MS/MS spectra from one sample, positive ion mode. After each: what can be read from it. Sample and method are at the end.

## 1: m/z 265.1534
Mz: 117.0340, RelativeIntensity: 140, id: C8H5O+;
Mz: 121.0321, RelativeIntensity: 25;
Mz: 145.0282, RelativeIntensity: 599, id: C9H5O2+;
Mz: 146.0318, RelativeIntensity: 84;
Mz: 147.0343, RelativeIntensity: 23;
Mz: 149.0606, RelativeIntensity: 88, id: C9H9O2+ (*C=Cc1ccc(O)c(OC)c1);
Mz: 177.0537, RelativeIntensity: 1000, id: C10H9O3+ feruloyl acylium;
Mz: 178.0573, RelativeIntensity: 166;
Mz: 179.0595, RelativeIntensity: 35;
Mz: 248.1268, RelativeIntensity: 28, id: C14H18NO3+ loss of NH3;
Mz: 265.1546, RelativeIntensity: 29, id: C14H21N2O3+ precursor
Call: Neutral formula C14H20N2O3 ([M+H]+); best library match Feruloylputrescine, SMILES O(C)c1cc(C=CC(=O)NCCCCN)ccc1O. (Phenylpropanoids and polyketides / Cinnamic acids and derivatives). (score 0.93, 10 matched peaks). Eluted at 1.2 min.

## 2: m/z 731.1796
Mz: 163.0394, RelativeIntensity: 317, id: C9H7O3+;
Mz: 164.0421, RelativeIntensity: 90;
Mz: 185.0198, RelativeIntensity: 54, id: C9H6NaO3+;
Mz: 197.0425, RelativeIntensity: 83, id: C7H10NaO5+;
Mz: 215.0544, RelativeIntensity: 146, id: C9H11O6+;
Mz: 359.0642, RelativeIntensity: 48;
Mz: 377.0833, RelativeIntensity: 1000;
Mz: 378.0861, RelativeIntensity: 249;
Mz: 379.0914, RelativeIntensity: 87
Call: The ion is C32H36NaO18+. Class: Organooxygen compounds. Estimated probability 1.00. Eluted at 2.0 min.

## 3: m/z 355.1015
Mz: 117.0338, RelativeIntensity: 39, id: C8H5O+;
Mz: 135.0441, RelativeIntensity: 129, id: C8H7O2+;
Mz: 145.0282, RelativeIntensity: 116, id: C9H5O2+;
Mz: 163.0392, RelativeIntensity: 1000, id: C9H7O3+;
Mz: 164.0418, RelativeIntensity: 87
Call: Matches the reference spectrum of Chlorogenic Acid. Formula C16H18O9, ion [M+H]+, structure O=C(C=Cc1ccc(O)c(O)c1)OC1CC(O)(C(=O)O)CC(O)C1O. The isomer Cryptochlorogenic acid (O=C(C=Cc1ccc(O)c(O)c1)OC1C(O)CC(O)(C(=O)O)CC1O) fits about as well. Compound class: Organooxygen compounds. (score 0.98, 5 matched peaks). Eluted at 2.1 min.

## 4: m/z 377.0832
Mz: 135.0437, RelativeIntensity: 75;
Mz: 145.0267, RelativeIntensity: 100;
Mz: 163.0373, RelativeIntensity: 305, id: C7H8NaO3+;
Mz: 164.0403, RelativeIntensity: 106;
Mz: 177.0530, RelativeIntensity: 65;
Mz: 179.0321, RelativeIntensity: 72, id: C7H8NaO4+;
Mz: 185.0169, RelativeIntensity: 92;
Mz: 197.0426, RelativeIntensity: 138, id: C7H10NaO5+;
Mz: 215.0526, RelativeIntensity: 183, id: C7H12NaO6+;
Mz: 216.0521, RelativeIntensity: 69;
Mz: 231.0132, RelativeIntensity: 50;
Mz: 359.0731, RelativeIntensity: 142, id: C16H16NaO8+ loss of H2O;
Mz: 377.0827, RelativeIntensity: 1000, id: C16H18NaO9+ precursor
Call: [M+Na]+ of C16H18O9. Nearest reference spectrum Chlorogenic Acid, O=C(C=Cc1ccc(O)c(O)c1)OC1CC(O)(C(=O)O)CC(O)C1O; the fit is partial, so an isomer is as likely. Alternative with the same formula: Cryptochlorogenic acid (O=C(C=Cc1ccc(O)c(O)c1)OC1C(O)CC(O)(C(=O)O)CC1O). Class: Organooxygen compounds. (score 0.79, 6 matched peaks). Eluted at 2.1 min.

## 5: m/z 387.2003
Mz: 97.0644, RelativeIntensity: 98, id: C6H9O+;
Mz: 107.0865, RelativeIntensity: 175, id: C8H11+;
Mz: 109.1004, RelativeIntensity: 65, id: C8H13+;
Mz: 137.0982, RelativeIntensity: 79;
Mz: 145.0989, RelativeIntensity: 59;
Mz: 147.1155, RelativeIntensity: 175, id: C11H15+;
Mz: 149.0983, RelativeIntensity: 205;
Mz: 149.1324, RelativeIntensity: 102, id: C11H17+;
Mz: 159.1159, RelativeIntensity: 72, id: C12H15+;
Mz: 161.1329, RelativeIntensity: 115, id: C12H17+;
Mz: 165.1274, RelativeIntensity: 80, id: C11H17O+;
Mz: 167.1062, RelativeIntensity: 368, id: C10H15O2+;
Mz: 171.1137, RelativeIntensity: 81;
Mz: 173.1315, RelativeIntensity: 62, id: C13H17+;
Mz: 177.1250, RelativeIntensity: 134;
Mz: 189.1267, RelativeIntensity: 321, id: C13H17O+;
Mz: 190.1302, RelativeIntensity: 69;
Mz: 191.1412, RelativeIntensity: 72;
Mz: 207.0617, RelativeIntensity: 60;
Mz: 207.1373, RelativeIntensity: 1000, id: C13H19O2+;
Mz: 225.1447, RelativeIntensity: 112;
Mz: 227.1639, RelativeIntensity: 91, id: C13H23O3+
Call: Likely formula C19H30O8 ([M+H]+, ion C19H31O8+). Estimated probability 0.91. Eluted at 2.4 min.

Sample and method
Organism: Capsicum annuum
Acquired on: maXis
Run details: material: stem; method: maXis QTOF, C18, positive mode
Dataset: 3D Nightshade MaXis
Accession: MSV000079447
